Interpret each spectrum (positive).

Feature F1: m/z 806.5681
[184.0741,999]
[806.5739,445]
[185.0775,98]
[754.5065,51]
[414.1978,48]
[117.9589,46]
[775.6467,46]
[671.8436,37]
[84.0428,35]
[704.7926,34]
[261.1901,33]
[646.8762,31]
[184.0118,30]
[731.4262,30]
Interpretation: [M+H]+ of PC 38:6, C46H80NO8P (rule-based lipid annotation). Sum composition; the individual chains are not resolved. Eluted at 4.6 min.

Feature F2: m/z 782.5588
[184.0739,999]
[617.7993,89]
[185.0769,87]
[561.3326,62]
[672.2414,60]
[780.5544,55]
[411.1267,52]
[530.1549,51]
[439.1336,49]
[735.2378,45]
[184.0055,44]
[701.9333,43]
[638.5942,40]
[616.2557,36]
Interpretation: Ion formula C42H82NNaO8P+; adduct and structure open. This ion alone may not settle the call. Confidence 0.90. Eluted at 4.8 min.

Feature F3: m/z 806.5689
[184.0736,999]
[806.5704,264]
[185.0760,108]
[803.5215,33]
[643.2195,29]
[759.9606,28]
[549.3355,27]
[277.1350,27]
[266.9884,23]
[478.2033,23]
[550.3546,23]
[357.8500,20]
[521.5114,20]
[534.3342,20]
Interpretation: Fragments are those of a phosphatidylcholine. Mass fits PC 38:6, C46H80NO8P, as [M+H]+. Sum composition; the individual chains are not resolved. Eluted at 4.6 min.

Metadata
Organism or sample type: Homo sapiens
Acquired on: maXis
Preparation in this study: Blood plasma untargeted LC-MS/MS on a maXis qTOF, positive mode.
Time: 005 min after dosing
Material: blood plasma
Clinical group: before antibiotics
Treatment: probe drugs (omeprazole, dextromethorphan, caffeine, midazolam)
Method: LC-MS/MS positive mode maXis
Dataset: INN - Drug Metabolism Blood
Tags: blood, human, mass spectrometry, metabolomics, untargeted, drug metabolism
